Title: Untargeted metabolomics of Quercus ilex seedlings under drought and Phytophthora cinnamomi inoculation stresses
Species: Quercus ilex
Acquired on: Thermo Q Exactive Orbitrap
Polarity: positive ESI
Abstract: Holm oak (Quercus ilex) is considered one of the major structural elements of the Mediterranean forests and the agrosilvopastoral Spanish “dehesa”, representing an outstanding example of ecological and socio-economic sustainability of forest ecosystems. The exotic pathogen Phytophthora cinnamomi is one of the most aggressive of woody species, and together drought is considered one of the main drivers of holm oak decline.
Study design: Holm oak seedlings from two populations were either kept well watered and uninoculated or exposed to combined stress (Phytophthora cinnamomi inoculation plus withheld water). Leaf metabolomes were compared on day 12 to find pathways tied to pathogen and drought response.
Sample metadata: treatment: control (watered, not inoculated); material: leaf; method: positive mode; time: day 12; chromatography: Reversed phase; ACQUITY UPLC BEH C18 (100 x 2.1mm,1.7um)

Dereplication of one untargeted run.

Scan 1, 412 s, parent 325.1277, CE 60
67.0541 <282> = C5H7+ / 69.0334 <636> = C4H5O+ / 79.0542 <587> = C6H7+ / 81.0698 <437> = C6H9+ / 91.0541 <1000> = C7H7+
93.0698 <227> = C7H9+ / 95.0490 <262> = C6H7O+ / 95.0855 <198> = C7H11+ / 105.0448 <189> / 105.0698 <317> = C8H9+
107.0854 <736> = C8H11+ / 109.0648 <185> = C7H9O+ / 115.0541 <241> = C9H7+ / 135.0804 <375> = C9H11O+ / 137.0598 <281> = C8H9O2+
163.0753 <561> = C10H11O2+ / 165.0544 <484> = C9H9O3+ / 167.0706 <300> = C9H11O3+ / 182.0569 <294> = C9H10O4+• / 193.0496 <199> = C10H9O4+
197.0810 <366> = C10H13O4+ / 209.0801 <352> = C11H13O4+
Annotation?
C16H21O7+; most likely C16H20O7 as [M+H]+. No structure assigned. Estimated probability 0.73.

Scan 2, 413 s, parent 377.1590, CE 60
65.0385 <152> = C5H5+ / 79.0542 <312> = C6H7+ / 91.0541 <1000> = C7H7+ / 95.0492 <273> = C6H7O+ / 102.0463 <269> = C8H6+•
103.0542 <408> = C8H7+ / 105.0446 <217> / 105.0697 <197> = C8H9+ / 107.0490 <297> = C7H7O+ / 108.0570 <153> = C7H8O+•
119.0491 <434> = C8H7O+ / 130.0411 <162> = C9H6O+• / 131.0492 <390> = C9H7O+ / 137.0598 <362> = C8H9O2+ / 147.0439 <517> = C9H7O2+
149.0593 <215> = C9H9O2+ / 151.0752 <402> = C9H11O2+ / 161.0594 <153> = C10H9O2+ / 162.0677 <351> = C10H10O2+• / 163.0751 <216> = C10H11O2+
179.0699 <565> = C10H11O3+ / 327.1224 <476> = C19H19O5+ loss of CH6O2
What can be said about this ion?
Ion formula C20H25O7+; adduct and structure open. Estimated probability 0.98.

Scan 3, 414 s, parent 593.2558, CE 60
56.9649 <7> / 59.0255 <8> / 59.0285 <9> / 65.9138 <29> / 65.9178 <31>
66.0254 <8> / 66.0291 <7> / 91.0540 <6> / 251.1257 <6> / 311.1469 <14> = C14H24NaO6+
365.1174 <11> / 531.2563 <282> = C27H40NaO9+ loss of CH2O3 / 532.2600 <46> / 533.2366 <23> / 534.2388 <6>
575.2457 <35> = C28H40NaO11+ loss of H2O / 576.2486 <7> / 593.2562 <1000> = C28H42NaO12+ precursor
Identity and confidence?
C28H42NaO12+; most likely C28H42O12 as [M+Na]+. No structure assigned. Estimated probability 0.98.

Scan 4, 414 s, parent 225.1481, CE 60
67.0542 <505> = C5H7+ / 71.0491 <223> / 79.0541 <446> = C6H7+ / 81.0698 <357> = C6H9+ / 83.0491 <229> = C5H7O+
91.0541 <607> = C7H7+ / 93.0698 <356> = C7H9+ / 95.0490 <245> = C6H7O+ / 95.0854 <616> = C7H11+ / 105.0698 <636> = C8H9+
107.0855 <330> = C8H11+ / 109.1012 <406> = C8H13+ / 119.0855 <461> = C9H11+ / 121.1011 <337> = C9H13+ / 123.0803 <327> = C8H11O+
137.0960 <661> = C9H13O+ loss of C4H8O2 / 149.0960 <501> = C10H13O+ loss of C3H8O2 / 165.0909 <1000> = C10H13O2+ loss of C3H8O / 165.1274 <406> = C11H17O+ loss of C2H4O2 / 167.1068 <429> = C10H15O2+ loss of C3H6O
189.1273 <304> = C13H17O+ loss of 2 H2O / 207.1379 <306> = C13H19O2+ loss of H2O
What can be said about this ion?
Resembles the [M+H]+ spectrum of Walleminone (C=C1CC(O)C(O)C(C)C(=O)CC2C1CC2(C)C, m/z 253.1798); the precursor differs by -C2H4. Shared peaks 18, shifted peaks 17. Formula C13H20O3, [M+H]+. The link is tentative.

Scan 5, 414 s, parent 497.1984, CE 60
53.0386 <11> / 55.0544 <8> / 56.0229 <8> / 69.0334 <12> = C4H5O+ / 79.0542 <27> = C6H7+
81.0339 <12> = C5H5O+ / 81.0699 <26> = C6H9+ / 85.0280 <14> = C4H5O2+ / 91.0540 <35> = C7H7+ / 93.0699 <49> = C7H9+
95.0855 <15> = C7H11+ / 99.1296 <10> / 105.0701 <11> / 107.0857 <13> = C8H11+ / 109.1006 <12> = C8H13+
121.1010 <29> = C9H13+ / 163.0745 <15> = C10H11O2+ / 189.1649 <14> / 331.0994 <281> = C12H20NaO9+ / 332.1015 <24>
497.1980 <1000> = C22H34NaO11+ precursor
What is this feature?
C22H34NaO11+; most likely C22H34O11 as [M+Na]+. No structure assigned. Estimated probability 0.95.
Possible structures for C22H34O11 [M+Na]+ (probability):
  0.07 Cc1cc(OC2OC(COC3OC(C)C(O)C(O)C3O)C(O)C(O)C2O)c(C(C)C)cc1O (in silico)
  0.05 Cc1cc(OC2OC(CO)C(O)C(O)C2OC2OC(C)C(O)C(O)C2O)c(C(C)C)cc1O
  0.88 something else

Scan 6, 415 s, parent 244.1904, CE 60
55.0543 <164> = C4H7+ / 65.0385 <35> / 67.0541 <126> = C5H7+ / 71.0490 <40> / 79.0542 <47> = C6H7+
81.0698 <80> = C6H9+ / 83.0490 <119> = C5H7O+ / 83.0854 <127> = C6H11+ / 91.0540 <46> = C7H7+ / 93.0700 <34>
95.0491 <1000> = C6H7O+ / 99.0439 <65> = C5H7O2+ / 105.0699 <55> = C8H9+ / 107.0855 <67> = C8H11+ / 109.1012 <58> = C8H13+
111.0803 <40> / 121.1012 <34> / 133.1010 <69> = C10H13+ / 151.1117 <146> = C10H15O+ loss of C3H11NO2 / 153.0910 <88>
167.1431 <210> = C11H19O+ loss of C2H7NO2 / 209.1534 <247> = C13H21O2+ loss of H2O + NH3
What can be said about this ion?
Ion formula C13H26NO3+; adduct and structure open. Estimated probability 0.98.

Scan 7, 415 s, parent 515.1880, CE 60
145.0860 <45> = C7H13O3+ / 189.0523 <30> / 335.1100 <1000> = C15H20NaO7+ / 336.1139 <99> / 515.1877 <542> = C25H32NaO10+ precursor
Best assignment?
C25H32NaO10+; most likely C25H32O10 as [M+Na]+. No structure assigned. Estimated probability 0.96.
Possible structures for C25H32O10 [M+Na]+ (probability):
  0.14 COc1cc(C2Oc3cc(CCCOC4OC(C)C(O)C(O)C4O)ccc3OC2CO)ccc1O
  0.07 COc1cc(C2Oc3ccc(CCCOC4OC(C)C(O)C(O)C4O)cc3OC2CO)ccc1O
  0.79 something else

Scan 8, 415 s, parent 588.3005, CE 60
67.0542 <336> = C5H7+ / 79.0541 <721> = C6H7+ / 81.0698 <845> = C6H9+ / 91.0542 <828> = C7H7+ / 93.0698 <1000> = C7H9+
95.0490 <425> = C6H7O+ / 95.0854 <339> = C7H11+ / 97.0648 <415> = C6H9O+ / 105.0698 <831> = C8H9+ / 107.0854 <510> = C8H11+
109.0284 <421> = C6H5O2+ / 109.0648 <368> = C7H9O+ / 119.0855 <389> = C9H11+ / 121.0647 <849> = C8H9O+ / 127.0390 <368> = C6H7O3+
147.1167 <552> = C11H15+ / 175.1115 <364> = C12H15O+ / 193.1222 <382> = C12H17O2+ / 211.1326 <385> = C12H19O3+ / 217.1223 <905> = C14H17O2+
235.1328 <880> = C14H19O3+ / 253.1428 <383> = C14H21O4+
Annotation?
C28H46NO12+; most likely C28H42O12 as [M+NH4]+. No structure assigned. Estimated probability 0.98.

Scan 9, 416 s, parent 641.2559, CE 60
91.0544 <37> / 189.0522 <456> = C9H10NaO3+ / 202.0599 <49> / 216.0759 <137> = C11H13NaO3+• / 219.0636 <85>
232.0709 <47> / 233.0782 <813> = C11H14NaO4+ / 234.0854 <355> = C11H15NaO4+• / 235.0906 <39> / 247.0940 <357> = C12H16NaO4+
248.0983 <36> / 399.1421 <333> = C20H24NaO7+ / 400.1458 <62> / 413.1568 <971> = C21H26NaO7+ / 413.2123 <51>
414.1607 <191> / 429.1499 <207> / 430.1538 <38> / 444.1748 <688> = C22H29NaO8+• / 445.1830 <191> = C22H30NaO8+
611.2469 <63> = C31H40NaO11+ loss of CH2O / 641.2556 <1000> = C32H42NaO12+ precursor
Identity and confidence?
C32H42NaO12+; most likely C32H42O12 as [M+Na]+. No structure assigned. Class: Dibenzylbutane lignans. Estimated probability 0.99.

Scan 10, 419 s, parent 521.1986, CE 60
57.9080 <31> / 57.9113 <33> / 58.0226 <5> / 79.0540 <5> = C6H7+ / 81.0336 <6> = C5H5O+
81.0696 <8> = C6H9+ / 91.0540 <9> = C7H7+ / 93.0693 <7> = C7H9+ / 105.0698 <8> = C8H9+ / 147.1165 <6> = C11H15+
213.0735 <19> = C8H14NaO5+ / 331.1151 <6> = C16H20NaO6+ / 349.1264 <8> = C16H22NaO7+ / 357.1155 <44> = C14H22NaO9+ / 358.1208 <5>
391.1363 <32> = C18H24NaO8+ / 392.1385 <9> / 461.1785 <67> = C22H30NaO9+ loss of C2H4O2 / 462.1815 <11> / 463.1573 <13> = C21H28NaO10+ loss of C3H6O
521.1993 <1000> = C24H34NaO11+ precursor
Annotation?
C24H34NaO11+; most likely C24H34O11 as [M+Na]+. No structure assigned. Estimated probability 0.97.

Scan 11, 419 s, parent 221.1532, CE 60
55.0544 <187> = C4H7+ / 67.0542 <348> = C5H7+ / 79.0541 <370> = C6H7+ / 81.0698 <400> = C6H9+ / 83.0490 <253> = C5H7O+
91.0542 <785> = C7H7+ / 93.0696 <305> = C7H9+ / 95.0490 <281> = C6H7O+ / 95.0854 <224> = C7H11+ / 105.0698 <1000> = C8H9+
107.0854 <350> = C8H11+ / 109.0649 <290> = C7H9O+ / 109.1008 <221> = C8H13+ / 117.0697 <196> = C9H9+ / 119.0854 <885> = C9H11+
121.1011 <231> = C9H13+ / 133.1010 <746> = C10H13+ loss of C4H8O2 / 137.0961 <180> = C9H13O+ loss of C5H8O / 151.1115 <494> = C10H15O+ loss of C4H6O / 161.1324 <438> = C12H17+ loss of C2H4O2
165.0908 <657> = C10H13O2+ loss of C4H8 / 221.1538 <507> = C14H21O2+ precursor
Best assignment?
Ion formula C14H21O2+; adduct and structure open. Estimated probability 1.00.

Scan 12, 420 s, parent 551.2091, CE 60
79.0542 <9> = C6H7+ / 91.0542 <12> = C7H7+ / 93.0698 <21> = C7H9+ / 95.0490 <6> = C6H7O+ / 105.0446 <6>
105.0697 <7> = C8H9+ / 121.1012 <14> = C9H13+ / 149.0959 <9> = C10H13O+ / 169.0469 <6> = C6H10NaO4+ / 213.0732 <32> = C8H14NaO5+
217.0831 <8> = C11H14NaO3+ / 339.0740 <6> / 341.1206 <6> = C14H22NaO8+ / 357.1157 <98> = C14H22NaO9+ / 358.1186 <9>
361.1263 <6> = C17H22NaO7+ / 379.1360 <11> = C17H24NaO8+ / 421.1465 <39> = C19H26NaO9+ / 491.1891 <65> = C23H32NaO10+ loss of C2H4O2 / 492.1928 <12>
493.1673 <27> = C22H30NaO11+ loss of C3H6O / 551.2093 <1000> = C25H36NaO12+ precursor
What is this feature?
C25H36NaO12+; most likely C25H36O12 as [M+Na]+. No structure assigned. Estimated probability 0.96.

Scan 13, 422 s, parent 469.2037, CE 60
81.0698 <5> = C6H9+ / 91.0540 <9> = C7H7+ / 93.0698 <13> = C7H9+ / 107.0851 <7> = C8H11+ / 333.0794 <70> = C11H18NaO10+
334.0810 <7> / 335.0936 <17> = C11H20NaO10+ / 337.1594 <7> / 369.1502 <6> / 402.1499 <20>
469.2039 <1000> = C21H34NaO10+ precursor
Annotation?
C21H34NaO10+; most likely C21H34O10 as [M+Na]+. No structure assigned. Estimated probability 0.97.
Possible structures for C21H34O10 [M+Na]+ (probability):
  0.07 CC1(C)C2CC=C(COC3OC(COC4OC(CO)C(O)C4O)C(O)C(O)C3O)C1C2
  0.06 CC1(C)C2C=C(COC3OC(COC4OCC(O)(CO)C4O)C(O)C(O)C3O)CC1C2
  0.03 CC1(C)C2CC=C(COC3OC(COC4OCC(O)C(O)C4O)C(O)C(O)C3O)C1C2
  0.84 something else

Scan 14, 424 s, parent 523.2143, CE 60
67.0543 <12> = C5H7+ / 69.0334 <8> = C4H5O+ / 69.0698 <7> = C5H9+ / 79.0543 <14> = C6H7+ / 81.0698 <25> = C6H9+
91.0543 <18> = C7H7+ / 93.0700 <17> = C7H9+ / 95.0855 <8> = C7H11+ / 105.0702 <13> = C8H9+ / 107.0853 <11> = C8H11+
119.0859 <8> = C9H11+ / 121.1009 <9> = C9H13+ / 123.1166 <7> = C9H15+ / 131.0705 <8> = C6H11O3+ / 213.0737 <17> = C8H14NaO5+
357.1151 <36> = C14H22NaO9+ / 375.1261 <11> = C14H24NaO10+ / 393.1541 <18> = C20H25O8+ / 463.1908 <35> / 464.1989 <11>
487.1585 <27> / 523.2147 <1000> = C24H36NaO11+ precursor
What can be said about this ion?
C24H36NaO11+; most likely C24H36O11 as [M+Na]+. No structure assigned. Estimated probability 0.95.

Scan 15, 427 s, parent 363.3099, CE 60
55.0545 <132> = C4H7+ / 67.0542 <382> = C5H7+ / 69.0697 <338> = C5H9+ / 79.0541 <338> = C6H7+ / 81.0698 <1000> = C6H9+
83.0854 <83> = C6H11+ / 91.0542 <175> = C7H7+ / 93.0698 <340> = C7H9+ / 95.0854 <630> = C7H11+ / 99.0804 <81> = C6H11O+
105.0449 <93> / 105.0698 <91> = C8H9+ / 107.0855 <274> = C8H11+ / 109.1011 <432> = C8H13+ / 121.1012 <173> = C9H13+
123.1167 <221> = C9H15+ / 135.1172 <100> = C10H15+ / 137.1325 <115> = C10H17+ / 149.1324 <196> = C11H17+ / 163.1483 <111> = C12H19+
177.1634 <78> = C13H21+ / 291.2674 <79> = C20H35O+ loss of H8O4
Best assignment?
C20H43O5+; most likely C20H42O5 as [M+H]+. No structure assigned. Estimated probability 0.93.

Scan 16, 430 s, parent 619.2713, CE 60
61.9159 <7> / 61.9193 <9> / 68.9160 <6> / 68.9199 <7> / 154.8160 <16>
154.9413 <6> / 311.1463 <12> = C14H24NaO6+ / 349.1235 <6> / 391.1365 <21> = C18H24NaO8+ / 393.1881 <7>
437.1802 <7> / 455.1888 <49> = C20H32NaO10+ / 456.1914 <9> / 557.2718 <261> = C29H42NaO9+ loss of CH2O3 / 558.2747 <70>
559.2523 <32> / 560.2564 <7> / 601.2599 <33> = C30H42NaO11+ loss of H2O / 602.2628 <9> / 619.2721 <1000> = C30H44NaO12+ precursor
What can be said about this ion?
C30H44NaO12+; most likely C30H44O12 as [M+Na]+. No structure assigned. Estimated probability 0.99.

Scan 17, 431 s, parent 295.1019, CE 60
55.0180 <154> = C3H3O+ / 57.0336 <407> = C3H5O+ / 59.0492 <42> = C3H7O+ / 61.0284 <176> = C2H5O2+ / 69.0334 <525> = C4H5O+
71.0127 <166> = C3H3O2+ / 73.0283 <483> = C3H5O2+ / 81.0334 <84> = C5H5O+ / 81.0700 <26> / 85.0283 <1000> = C4H5O2+
87.0439 <75> = C4H7O2+ / 91.0391 <31> / 97.0284 <396> = C5H5O2+ / 99.0440 <35> / 103.0388 <65> = C4H7O3+
109.0283 <63> = C6H5O2+ / 115.0389 <221> = C5H7O3+ / 127.0388 <147> = C6H7O3+ / 133.0494 <271> = C5H9O4+ / 145.0494 <126> = C6H9O4+
Best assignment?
Ion formula C11H19O9+; adduct and structure open. Estimated probability 1.00.
Possible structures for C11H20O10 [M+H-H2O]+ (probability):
  0.15 Vicianose, OC1COC(OCC2OC(O)C(O)C(O)C2O)C(O)C1O
  0.03 O=CC(O)C(O)C(O)COC1OC(CO)C(O)C(O)C1O
  0.82 something else

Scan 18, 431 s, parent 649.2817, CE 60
69.0701 <7> / 91.0541 <7> / 111.0053 <6> / 118.8694 <6> / 159.0419 <9>
177.0556 <7> / 251.1255 <7> / 311.1460 <19> = C14H24NaO6+ / 392.1237 <6> / 393.1877 <24> = C19H30NaO7+
394.1899 <8> / 421.1472 <31> = C19H26NaO9+ / 437.1770 <12> = C20H30NaO9+ / 455.1881 <109> = C20H32NaO10+ / 456.1926 <23>
587.2827 <249> = C30H44NaO10+ loss of CH2O3 / 587.3753 <12> / 588.2852 <56> / 589.2616 <43> = C29H42NaO11+ loss of C2H4O2 / 590.2622 <14>
631.2688 <20> / 649.2823 <1000> = C31H46NaO13+ precursor
Annotation?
C31H46NaO13+; most likely C31H46O13 as [M+Na]+. No structure assigned. Estimated probability 0.95.

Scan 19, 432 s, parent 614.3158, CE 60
67.0541 <340> = C5H7+ / 69.0698 <308> = C5H9+ / 79.0541 <682> = C6H7+ / 81.0334 <442> = C5H5O+ / 81.0698 <737> = C6H9+
83.0490 <355> = C5H7O+ / 91.0541 <816> = C7H7+ / 93.0698 <1000> = C7H9+ / 95.0490 <451> = C6H7O+ / 97.0648 <396> = C6H9O+
105.0698 <905> = C8H9+ / 107.0854 <519> = C8H11+ / 109.0284 <338> = C6H5O2+ / 109.0647 <316> = C7H9O+ / 119.0855 <430> = C9H11+
121.0647 <625> = C8H9O+ / 147.1167 <511> = C11H15+ / 175.1115 <323> = C12H15O+ / 193.1223 <412> = C12H17O2+ / 217.1223 <936> = C14H17O2+
235.1328 <794> = C14H19O3+ / 253.1429 <314> = C14H21O4+
Which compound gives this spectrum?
C30H48NO12+; most likely C30H44O12 as [M+NH4]+. No structure assigned. Estimated probability 0.96.

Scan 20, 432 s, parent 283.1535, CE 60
53.0024 <29> / 55.0180 <27> / 67.0541 <73> = C5H7+ / 69.0334 <170> = C4H5O+ / 69.0698 <1000> = C5H9+
79.0542 <60> = C6H7+ / 81.0698 <182> = C6H9+ / 85.0282 <66> = C4H5O2+ / 91.0541 <36> / 93.0699 <34>
95.0492 <25> / 95.0855 <36> / 97.0283 <93> = C5H5O2+ / 98.9752 <67> / 105.0697 <33>
107.0854 <35> / 109.1014 <36> / 115.0390 <28> / 121.1007 <31> / 123.1167 <174> = C9H15+
151.1117 <183> = C10H15O+ / 249.0284 <39>
Annotation?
Ion formula C15H23O5+; adduct and structure open. Estimated probability 0.99.

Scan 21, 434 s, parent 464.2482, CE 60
57.0336 <130> = C3H5O+ / 67.0541 <83> = C5H7+ / 69.0334 <307> = C4H5O+ / 73.0284 <125> = C3H5O2+ / 77.0384 <88> = C6H5+
79.0541 <605> = C6H7+ / 81.0335 <153> = C5H5O+ / 81.0697 <87> = C6H9+ / 85.0283 <311> = C4H5O2+ / 87.0438 <103> = C4H7O2+
91.0541 <423> = C7H7+ / 93.0698 <1000> = C7H9+ / 95.0491 <192> = C6H7O+ / 97.0284 <219> = C5H5O2+ / 105.0447 <250>
105.0699 <126> = C8H9+ / 107.0854 <369> = C8H11+ / 115.0389 <138> = C5H7O3+ / 121.1011 <417> = C9H13+ / 133.0494 <108> = C5H9O4+
135.1167 <119> = C10H15+ / 149.0957 <98> = C10H13O+
What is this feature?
C21H38NO10+; most likely C21H34O10 as [M+NH4]+. No structure assigned. Estimated probability 0.99.

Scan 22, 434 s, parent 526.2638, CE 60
67.0541 <116> = C5H7+ / 69.0334 <108> = C4H5O+ / 79.0541 <385> = C6H7+ / 81.0334 <120> = C5H5O+ / 81.0698 <226> = C6H9+
91.0541 <351> = C7H7+ / 93.0698 <604> = C7H9+ / 95.0490 <148> = C6H7O+ / 95.0854 <104> = C7H11+ / 97.0284 <80> = C5H5O2+
105.0446 <154> / 105.0698 <286> = C8H9+ / 107.0854 <309> = C8H11+ / 119.0855 <88> = C9H11+ / 121.1011 <1000> = C9H13+
149.0959 <179> = C10H13O+ / 161.0596 <120> = C10H9O2+ / 163.0750 <174> = C10H11O2+ / 167.1065 <106> = C10H15O2+ / 175.0749 <126> = C11H11O2+
193.0857 <122> = C11H13O3+ / 243.1379 <116> = C16H19O2+
Best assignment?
Tentative composition C26H40NO10+. Estimated probability 0.50.

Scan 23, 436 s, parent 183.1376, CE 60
55.0180 <44> = C3H3O+ / 55.0543 <45> = C4H7+ / 55.9345 <46> / 56.9423 <52> / 57.0700 <52> = C4H9+
67.0542 <286> = C5H7+ / 69.0698 <166> = C5H9+ / 79.0542 <126> = C6H7+ / 81.0698 <717> = C6H9+ / 84.9596 <48>
85.0645 <60> = C5H9O+ loss of C6H10O / 86.9561 <59> / 93.0701 <40> / 95.0491 <73> = C6H7O+ loss of C5H12O / 95.0854 <226> = C7H11+ loss of C4H8O2
104.9632 <55> / 107.0856 <72> = C8H11+ loss of C3H8O2 / 109.1011 <242> = C8H13+ loss of C3H6O2 / 123.1167 <1000> = C9H15+ loss of C2H4O2 / 125.0960 <75> = C8H13O+ loss of C3H6O
151.1116 <61> = C10H15O+ loss of CH4O / 183.1380 <81> = C11H19O2+ precursor
Identity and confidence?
Ion formula C11H19O2+; adduct and structure open. Estimated probability 1.00.
Possible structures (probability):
  0.11 6-(3-hexenyl)tetrahydro-2H-pyran-2-one, CCC=CCCC1CCCC(=O)O1 as [M+H]+
  0.08 CC(O)CCCCCC1CCC(=O)O1 as [M+H-H2O]+ (in silico)
  0.03 4-Hydroxy-4-methyl-7-decenoic acid gamma-lactone, CCC=CCCC1(C)CCC(=O)O1 as [M+H]+
  0.78 something else

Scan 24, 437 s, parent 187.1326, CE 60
67.0541 <282> = C5H7+ / 69.0698 <667> = C5H9+ / 71.0490 <168> = C4H7O+ / 79.0541 <31> = C6H7+ / 81.0698 <130> = C6H9+
107.0854 <83> = C8H11+ loss of C2H8O3 / 109.1011 <1000> = C8H13+ loss of C2H6O3 / 113.0594 <34> = C6H9O2+ loss of C4H10O / 123.1167 <120> = C9H15+ loss of CH2O2 + H2O / 127.1116 <84> = C8H15O+ loss of C2H4O2
151.1116 <61> = C10H15O+ loss of 2 H2O / 169.1223 <56> = C10H17O2+ loss of H2O
Best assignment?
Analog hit: 6-[(2Z)-pent-2-en-1-yl]oxan-2-one | CCC=CCC1CCCC(=O)O1 | [M+H]+ | delta +18.0106 | +H2O. (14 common, 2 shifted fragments) Ion formula C10H19O3+. Likely change: water added: a hydrated form, or a less dehydrated ion of the same compound. The formula is firmer than the structure.

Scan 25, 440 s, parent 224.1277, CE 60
55.9345 <21> / 77.0384 <59> = C6H5+ / 79.0541 <1000> = C6H7+ / 85.0647 <203> = C5H9O+ / 95.0490 <131> = C6H7O+
105.0335 <246> = C7H5O+ / 105.0446 <172> / 123.0439 <952> = C7H7O2+
Identity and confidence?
Ion formula C12H18NO3+; adduct and structure open. Class: Benzene and substituted derivatives. Estimated probability 1.00.
